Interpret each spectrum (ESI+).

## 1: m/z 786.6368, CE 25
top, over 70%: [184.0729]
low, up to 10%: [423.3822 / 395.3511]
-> Ion C45H89NO7P+, likely [M+H]+ of C45H88NO7P; structure open. Class: Glycerophospholipids. (p = 0.94). RT 14.5 min.
Fragment ions: m/z 184.0729 C5H15NO4P+ | m/z 395.3511 C25H47O3+

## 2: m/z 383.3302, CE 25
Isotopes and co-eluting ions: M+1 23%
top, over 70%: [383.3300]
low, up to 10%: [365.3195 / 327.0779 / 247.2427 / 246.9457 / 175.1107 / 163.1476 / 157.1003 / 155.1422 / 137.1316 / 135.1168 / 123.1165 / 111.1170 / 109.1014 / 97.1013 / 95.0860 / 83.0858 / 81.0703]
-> Ion formula C27H43O+; adduct and structure open. Class: Steroids and steroid derivatives. (p = 1.00). RT 14.5 min.
Ranked candidates: 0.15 3,5-cholestadien-7-one, CC(C)CCCC(C)C1CCC2C3C(=O)C=C4C=CCCC4(C)C3CCC12C as [M+H]+ | 0.15 Cholest-4,6-Dien-3-One, CC(C)CCCC(C)C1CCC2C3C=CC4=CC(=O)CCC4(C)C3CCC12C as [M+H]+ | 0.04 CC(C)CCCC(C)C1CCC2C3C(C=O)=C4C=CCCC4(C)C3CCC12C as [M+H]+ | 0.04 7-Oxocholesterol, CC(C)CCCC(C)C1CCC2C3C(=O)C=C4CC(O)CCC4(C)C3CCC12C as [M+H-H2O]+ | 0.62 not listed
Fragment ions: m/z 81.0703 C6H9+ | m/z 83.0858 C6H11+ | m/z 95.0860 C7H11+ | m/z 97.1013 C7H13+ | m/z 109.1014 C8H13+ | m/z 111.1170 C8H15+ | m/z 123.1165 C9H15+ | m/z 135.1168 C10H15+ | m/z 163.1476 C12H19+ | m/z 247.2427 C18H31+ (C9H12O lost) | m/z 365.3195 C27H41+ (H2O lost) | m/z 383.3300 C27H43O+ precursor

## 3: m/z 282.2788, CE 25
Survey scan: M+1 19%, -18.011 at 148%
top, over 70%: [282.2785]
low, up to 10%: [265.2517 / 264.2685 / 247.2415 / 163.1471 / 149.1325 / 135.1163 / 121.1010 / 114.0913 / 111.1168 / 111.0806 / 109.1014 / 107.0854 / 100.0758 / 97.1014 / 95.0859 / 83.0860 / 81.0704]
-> Ion formula C18H36NO+; adduct and structure open. Class: Fatty Acyls. Possibly formed in the source. (p = 1.00). RT 14.6 min.
Fragment ions: m/z 81.0704 C6H9+ | m/z 83.0860 C6H11+ (C12H25NO lost) | m/z 95.0859 C7H11+ (C11H25NO lost) | m/z 97.1014 C7H13+ (C11H23NO lost) | m/z 100.0758 C5H10NO+ (C13H26 lost) | m/z 107.0854 C8H11+ (C10H25NO lost) | m/z 109.1014 C8H13+ (C10H23NO lost) | m/z 111.0806 C7H11O+ (C11H25N lost) | m/z 111.1168 C8H15+ (C10H21NO lost) | m/z 114.0913 C6H12NO+ (C12H24 lost) | m/z 121.1010 C9H13+ (C9H23NO lost) | m/z 135.1163 C10H15+ (C8H21NO lost) | m/z 149.1325 C11H17+ (C7H19NO lost) | m/z 247.2415 C18H31+ (H2O + NH3 lost) | m/z 264.2685 C18H34N+ (H2O lost) | m/z 282.2785 C18H36NO+ precursor

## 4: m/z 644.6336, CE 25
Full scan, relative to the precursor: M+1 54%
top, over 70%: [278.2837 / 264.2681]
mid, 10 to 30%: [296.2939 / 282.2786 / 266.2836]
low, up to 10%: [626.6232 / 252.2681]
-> Ion formula C43H82NO2+; adduct and structure open. Class: Sphingolipids. (p = 0.99). RT 14.5 min.
Fragment ions: m/z 252.2681 C17H34N+ | m/z 264.2681 C18H34N+ | m/z 266.2836 C18H36N+ | m/z 278.2837 C19H36N+ | m/z 282.2786 C18H36NO+ | m/z 626.6232 C43H80NO+ (H2O lost)

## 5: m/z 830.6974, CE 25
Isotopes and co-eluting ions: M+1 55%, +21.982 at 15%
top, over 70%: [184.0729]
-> [M+H]+ of PC O-40:1, C48H96NO7P. (p = 0.95). RT 14.6 min.
Fragment ions: m/z 184.0729 C5H15NO4P+

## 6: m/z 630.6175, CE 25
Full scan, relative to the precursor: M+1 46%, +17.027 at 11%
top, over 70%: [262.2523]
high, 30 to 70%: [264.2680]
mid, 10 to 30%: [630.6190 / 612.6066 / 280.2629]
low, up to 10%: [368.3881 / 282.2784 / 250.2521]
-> Level 3: Cer 42:2;O2 | C42H81NO3 | [M+H-H2O]+. Sum composition; the individual chains are not resolved. RT 14.6 min.
Fragment ions: m/z 262.2523 C18H32N+ | m/z 264.2680 C18H34N+ | m/z 280.2629 C18H34NO+ | m/z 368.3881 C24H50NO+ | m/z 612.6066 C42H78NO+ (H2O lost) | m/z 630.6190 C42H80NO2+ precursor

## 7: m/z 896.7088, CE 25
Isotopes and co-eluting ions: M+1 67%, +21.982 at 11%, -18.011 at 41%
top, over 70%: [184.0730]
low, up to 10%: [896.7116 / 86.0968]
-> PC 44:3, C52H98NO8P, [M+H]+; phosphatidylcholine by its class-specific fragments. RT 14.6 min.
Fragment ions: m/z 86.0968 C5H12N+ | m/z 184.0730 C5H15NO4P+ | m/z 896.7116 C52H99NO8P+ precursor

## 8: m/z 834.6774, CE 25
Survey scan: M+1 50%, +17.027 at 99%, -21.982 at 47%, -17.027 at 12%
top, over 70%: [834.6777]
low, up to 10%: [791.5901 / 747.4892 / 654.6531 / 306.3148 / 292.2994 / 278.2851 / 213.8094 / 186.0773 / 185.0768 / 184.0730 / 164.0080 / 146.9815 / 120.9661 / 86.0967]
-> No annotation. RT 14.5 min.

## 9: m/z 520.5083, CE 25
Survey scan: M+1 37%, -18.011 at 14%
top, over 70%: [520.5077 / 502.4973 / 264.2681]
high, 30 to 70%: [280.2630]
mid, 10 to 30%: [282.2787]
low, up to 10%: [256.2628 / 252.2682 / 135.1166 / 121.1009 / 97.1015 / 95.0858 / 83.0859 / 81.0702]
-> Lipid: Cer 18:1;O2/16:0 (C34H67NO3, [M+H-H2O]+). Double-bond positions are not determined. RT 14.5 min.
Fragment ions: m/z 81.0702 C6H9+ | m/z 83.0859 C6H11+ | m/z 95.0858 C7H11+ | m/z 97.1015 C7H13+ | m/z 121.1009 C9H13+ | m/z 135.1166 C10H15+ | m/z 252.2682 C17H34N+ | m/z 264.2681 C18H34N+ | m/z 280.2630 C18H34NO+ | m/z 282.2787 C18H36NO+ | m/z 502.4973 C34H64NO+ (H2O lost) | m/z 520.5077 C34H66NO2+ precursor

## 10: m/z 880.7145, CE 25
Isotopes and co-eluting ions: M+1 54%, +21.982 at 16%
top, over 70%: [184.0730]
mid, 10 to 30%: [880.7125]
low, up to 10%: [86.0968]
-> Level 3: PC O-44:4 | C52H98NO7P | [M+H]+. RT 14.6 min.
Fragment ions: m/z 86.0968 C5H12N+ | m/z 184.0730 C5H15NO4P+ | m/z 880.7125 C52H99NO7P+ precursor

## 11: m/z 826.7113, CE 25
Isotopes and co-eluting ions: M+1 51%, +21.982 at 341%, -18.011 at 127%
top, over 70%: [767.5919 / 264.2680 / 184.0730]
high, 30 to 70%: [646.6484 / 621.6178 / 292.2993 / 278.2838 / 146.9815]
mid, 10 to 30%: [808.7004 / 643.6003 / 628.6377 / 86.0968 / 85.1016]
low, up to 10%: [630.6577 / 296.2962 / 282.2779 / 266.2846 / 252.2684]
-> Fragments are those of a hexosylceramide. Mass fits HexCer 43:1;O2, C49H95NO8, as [M+H]+. RT 14.6 min.
Fragment ions: m/z 85.1016 C6H13+ | m/z 252.2684 C17H34N+ | m/z 264.2680 C18H34N+ | m/z 266.2846 C18H36N+ | m/z 278.2838 C19H36N+ | m/z 292.2993 C20H38N+ | m/z 621.6178 C41H81O3+ | m/z 628.6377 C43H82NO+ (C6H14O7 lost) | m/z 646.6484 C43H84NO2+ (C6H12O6 lost)

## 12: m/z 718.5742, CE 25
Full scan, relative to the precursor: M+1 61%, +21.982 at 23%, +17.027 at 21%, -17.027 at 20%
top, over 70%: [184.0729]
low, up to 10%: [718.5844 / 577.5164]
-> Ion C40H81NO7P+, likely [M+H]+ of C40H80NO7P; structure open. Class: Glycerophospholipids. (p = 0.96). RT 14.5 min.
Fragment ions: m/z 184.0729 C5H15NO4P+

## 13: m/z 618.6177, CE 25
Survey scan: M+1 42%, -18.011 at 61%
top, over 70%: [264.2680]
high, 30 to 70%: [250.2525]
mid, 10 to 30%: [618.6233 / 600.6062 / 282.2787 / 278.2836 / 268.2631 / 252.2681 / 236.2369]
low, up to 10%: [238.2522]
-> Level 3: Cer 41:1;O2 | C41H81NO3 | [M+H-H2O]+. Sum composition; the individual chains are not resolved. RT 14.5 min.
Fragment ions: m/z 236.2369 C16H30N+ | m/z 238.2522 C16H32N+ | m/z 250.2525 C17H32N+ | m/z 252.2681 C17H34N+ | m/z 264.2680 C18H34N+ | m/z 268.2631 C17H34NO+ | m/z 278.2836 C19H36N+ | m/z 282.2787 C18H36NO+ | m/z 618.6233 C41H80NO2+ precursor

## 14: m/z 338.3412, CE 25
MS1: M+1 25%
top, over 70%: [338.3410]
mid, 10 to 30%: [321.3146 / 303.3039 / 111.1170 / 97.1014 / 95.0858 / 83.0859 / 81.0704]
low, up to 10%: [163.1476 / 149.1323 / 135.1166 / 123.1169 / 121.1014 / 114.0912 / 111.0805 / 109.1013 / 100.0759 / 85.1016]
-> Ion C22H44NO+, likely [M+H]+ of C22H43NO; structure open. Class: Fatty Acyls. (p = 0.98). RT 14.5 min.
Fragment ions: m/z 81.0704 C6H9+ | m/z 83.0859 C6H11+ | m/z 85.1016 C6H13+ | m/z 95.0858 C7H11+ | m/z 97.1014 C7H13+ | m/z 100.0759 C5H10NO+ | m/z 109.1013 C8H13+ | m/z 111.0805 C7H11O+ | m/z 111.1170 C8H15+ | m/z 114.0912 C6H12NO+ | m/z 121.1014 C9H13+ | m/z 123.1169 C9H15+ | m/z 135.1166 C10H15+ | m/z 149.1323 C11H17+ (C11H27NO lost) | m/z 163.1476 C12H19+ (C10H25NO lost) | m/z 303.3039 C22H39+ (H2O + NH3 lost) | m/z 321.3146 C22H41O+ (NH3 lost) | m/z 338.3410 C22H44NO+ precursor

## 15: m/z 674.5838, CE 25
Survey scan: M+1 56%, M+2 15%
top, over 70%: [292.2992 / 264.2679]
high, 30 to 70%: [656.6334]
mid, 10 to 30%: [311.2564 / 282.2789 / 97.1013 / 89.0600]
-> [M+K]+ of Cer 41:1;O2, C41H81NO3. Another ion of the same compound would help confirm this. (p = 0.91). RT 14.6 min.
Fragment ions: m/z 97.1013 C7H13+ | m/z 264.2679 C18H34N+ | m/z 282.2789 C18H36NO+ | m/z 292.2992 C20H38N+

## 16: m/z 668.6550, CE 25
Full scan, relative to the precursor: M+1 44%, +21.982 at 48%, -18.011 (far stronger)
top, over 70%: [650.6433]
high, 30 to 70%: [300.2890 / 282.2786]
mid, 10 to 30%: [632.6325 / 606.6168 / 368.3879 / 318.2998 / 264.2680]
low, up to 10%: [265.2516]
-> Ion C42H86NO4+, likely [M+H]+ of C42H85NO4; structure open. Class: Sphingolipids. (p = 0.95). RT 14.5 min.
Fragment ions: m/z 264.2680 C18H34N+ | m/z 282.2786 C18H36NO+ | m/z 300.2890 C18H38NO2+ | m/z 318.2998 C18H40NO3+ | m/z 368.3879 C24H50NO+ | m/z 632.6325 C42H82NO2+ (2 H2O lost) | m/z 650.6433 C42H84NO3+ (H2O lost)

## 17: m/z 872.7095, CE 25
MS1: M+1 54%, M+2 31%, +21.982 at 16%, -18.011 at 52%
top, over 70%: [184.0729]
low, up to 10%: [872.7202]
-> Ion C50H99NO8P+, likely [M+H]+ of C50H98NO8P; structure open. Class: Glycerophospholipids. (p = 1.00). RT 14.6 min.
Fragment ions: m/z 184.0729 C5H15NO4P+ | m/z 872.7202 C50H99NO8P+ precursor

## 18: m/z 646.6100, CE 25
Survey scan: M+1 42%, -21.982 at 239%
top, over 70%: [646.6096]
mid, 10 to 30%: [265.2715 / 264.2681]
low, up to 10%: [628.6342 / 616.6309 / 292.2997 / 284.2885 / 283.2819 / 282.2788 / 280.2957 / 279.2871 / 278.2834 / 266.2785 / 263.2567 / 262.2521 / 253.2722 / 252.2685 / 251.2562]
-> Unknown. RT 14.6 min.

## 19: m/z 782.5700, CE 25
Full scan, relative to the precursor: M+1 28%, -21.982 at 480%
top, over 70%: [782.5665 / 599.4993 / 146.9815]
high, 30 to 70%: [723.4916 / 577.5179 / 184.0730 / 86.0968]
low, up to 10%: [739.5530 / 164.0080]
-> No annotation. RT 14.6 min.

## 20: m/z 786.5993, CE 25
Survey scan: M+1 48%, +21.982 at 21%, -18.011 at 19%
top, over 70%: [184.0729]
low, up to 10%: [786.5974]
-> [M+H]+ of PC 36:2, C44H84NO8P (rule-based lipid annotation). Only the total of carbons and double bonds is known. RT 14.5 min.
Fragment ions: m/z 184.0729 C5H15NO4P+ | m/z 786.5974 C44H85NO8P+ precursor

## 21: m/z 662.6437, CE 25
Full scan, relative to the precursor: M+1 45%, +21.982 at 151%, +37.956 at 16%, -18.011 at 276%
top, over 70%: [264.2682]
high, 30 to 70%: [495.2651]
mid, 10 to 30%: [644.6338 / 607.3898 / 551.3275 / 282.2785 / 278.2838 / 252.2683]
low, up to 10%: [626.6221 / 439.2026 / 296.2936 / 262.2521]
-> Fragments are those of a ceramide. Mass fits Cer 18:1;O2/25:1, C43H83NO3, as [M+H]+. RT 14.5 min.
Fragment ions: m/z 252.2683 C17H34N+ | m/z 264.2682 C18H34N+ | m/z 278.2838 C19H36N+ | m/z 282.2785 C18H36NO+ | m/z 626.6221 C43H80NO+ (2 H2O lost) | m/z 644.6338 C43H82NO2+ (H2O lost)

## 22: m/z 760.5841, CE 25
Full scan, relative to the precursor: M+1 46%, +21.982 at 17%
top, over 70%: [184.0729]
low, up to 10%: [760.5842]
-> Ion C42H83NO8P+, likely [M+H]+ of C42H82NO8P; structure open. Class: Glycerophospholipids. (p = 0.94). RT 14.5 min.
Fragment ions: m/z 184.0729 C5H15NO4P+ | m/z 760.5842 C42H83NO8P+ precursor

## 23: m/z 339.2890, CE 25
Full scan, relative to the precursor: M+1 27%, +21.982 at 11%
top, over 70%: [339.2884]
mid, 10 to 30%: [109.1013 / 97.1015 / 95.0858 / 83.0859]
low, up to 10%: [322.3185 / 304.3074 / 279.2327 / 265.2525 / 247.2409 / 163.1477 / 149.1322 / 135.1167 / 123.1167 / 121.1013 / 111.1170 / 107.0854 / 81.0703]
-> Ion formula C21H39O3+; adduct and structure open. Class: Glycerolipids. Possibly formed in the source. (p = 1.00). RT 14.5 min.
Fragment ions: m/z 81.0703 C6H9+ | m/z 83.0859 C6H11+ | m/z 95.0858 C7H11+ | m/z 97.1015 C7H13+ | m/z 107.0854 C8H11+ | m/z 109.1013 C8H13+ | m/z 111.1170 C8H15+ | m/z 121.1013 C9H13+ | m/z 123.1167 C9H15+ | m/z 135.1167 C10H15+ | m/z 149.1322 C11H17+ (C10H22O3 lost) | m/z 163.1477 C12H19+ (C9H20O3 lost) | m/z 265.2525 C18H33O+ (C3H6O2 lost) | m/z 279.2327 C18H31O2+ (C3H8O lost) | m/z 339.2884 C21H39O3+ precursor

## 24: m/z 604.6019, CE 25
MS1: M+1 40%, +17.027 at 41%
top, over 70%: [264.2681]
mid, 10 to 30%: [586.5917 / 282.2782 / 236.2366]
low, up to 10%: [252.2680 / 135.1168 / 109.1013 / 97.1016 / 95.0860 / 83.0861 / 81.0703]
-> Ion formula C40H78NO2+; adduct and structure open. Class: Sphingolipids. (p = 1.00). RT 14.5 min.
Fragment ions: m/z 81.0703 C6H9+ | m/z 83.0861 C6H11+ | m/z 95.0860 C7H11+ | m/z 97.1016 C7H13+ | m/z 109.1013 C8H13+ | m/z 135.1168 C10H15+ | m/z 236.2366 C16H30N+ | m/z 252.2680 C17H34N+ | m/z 264.2681 C18H34N+ | m/z 586.5917 C40H76NO+ (H2O lost)

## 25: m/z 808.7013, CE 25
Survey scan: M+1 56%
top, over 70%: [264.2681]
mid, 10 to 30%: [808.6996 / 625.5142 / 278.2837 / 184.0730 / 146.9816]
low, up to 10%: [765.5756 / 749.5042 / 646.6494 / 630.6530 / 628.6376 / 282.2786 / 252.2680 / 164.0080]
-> Ion C49H94NO7+, likely [M+H-H2O]+ of C49H95NO8; structure open. (p = 0.95). RT 14.5 min.
Fragment ions: m/z 184.0730 C9H12O4+• | m/z 252.2680 C17H34N+ | m/z 264.2681 C18H34N+ | m/z 278.2837 C19H36N+ | m/z 282.2786 C18H36NO+ | m/z 628.6376 C43H82NO+ (C6H12O6 lost) | m/z 646.6494 C43H84NO2+ (C6H10O5 lost) | m/z 808.6996 C49H94NO7+ precursor

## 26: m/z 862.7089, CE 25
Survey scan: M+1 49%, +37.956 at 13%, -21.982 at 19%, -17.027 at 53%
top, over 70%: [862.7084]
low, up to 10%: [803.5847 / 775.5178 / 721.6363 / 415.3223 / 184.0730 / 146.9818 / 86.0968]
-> No annotation. RT 14.5 min.

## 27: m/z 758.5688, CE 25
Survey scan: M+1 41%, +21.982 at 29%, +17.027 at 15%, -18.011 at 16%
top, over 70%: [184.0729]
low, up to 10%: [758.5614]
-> phosphatidylcholine; PC 34:2; C42H80NO8P; [M+H]+. RT 14.5 min.
Fragment ions: m/z 184.0729 C5H15NO4P+ | m/z 758.5614 C42H81NO8P+ precursor

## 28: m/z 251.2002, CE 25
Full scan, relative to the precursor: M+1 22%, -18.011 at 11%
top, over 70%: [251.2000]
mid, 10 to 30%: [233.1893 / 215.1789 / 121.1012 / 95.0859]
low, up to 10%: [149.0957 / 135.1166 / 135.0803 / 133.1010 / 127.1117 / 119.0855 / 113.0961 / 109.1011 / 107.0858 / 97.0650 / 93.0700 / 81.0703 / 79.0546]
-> Ion formula C16H27O2+; adduct and structure open. (p = 1.00). RT 14.5 min.
Fragment ions: m/z 79.0546 C6H7+ (C10H20O2 lost) | m/z 81.0703 C6H9+ (C10H18O2 lost) | m/z 93.0700 C7H9+ (C9H18O2 lost) | m/z 95.0859 C7H11+ (C9H16O2 lost) | m/z 97.0650 C6H9O+ (C10H18O lost) | m/z 107.0858 C8H11+ (C8H16O2 lost) | m/z 109.1011 C8H13+ (C8H14O2 lost) | m/z 113.0961 C7H13O+ (C9H14O lost) | m/z 119.0855 C9H11+ (C7H16O2 lost) | m/z 121.1012 C9H13+ (C7H14O2 lost) | m/z 127.1117 C8H15O+ (C8H12O lost) | m/z 133.1010 C10H13+ (C6H14O2 lost) | m/z 135.0803 C9H11O+ (C7H16O lost) | m/z 135.1166 C10H15+ (C6H12O2 lost) | m/z 149.0957 C10H13O+ (C6H14O lost) | m/z 215.1789 C16H23+ (2 H2O lost) | m/z 233.1893 C16H25O+ (H2O lost) | m/z 251.2000 C16H27O2+ precursor

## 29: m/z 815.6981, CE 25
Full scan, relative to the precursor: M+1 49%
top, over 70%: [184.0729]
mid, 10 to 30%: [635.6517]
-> sphingomyelin; SM 42:1;O2; C47H95N2O6P; [M+H]+. RT 14.5 min.
Fragment ions: m/z 184.0729 C5H15NO4P+ | m/z 635.6517 C46H83+ (CH13N2O6P lost)

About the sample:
Sample origin: Homo sapiens
MS platform: ABI Sciex 6600 TripleTOF
Material: Cultured cells
Strain: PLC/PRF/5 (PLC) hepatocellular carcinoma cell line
Genotype: circLARP2 knockout
Sample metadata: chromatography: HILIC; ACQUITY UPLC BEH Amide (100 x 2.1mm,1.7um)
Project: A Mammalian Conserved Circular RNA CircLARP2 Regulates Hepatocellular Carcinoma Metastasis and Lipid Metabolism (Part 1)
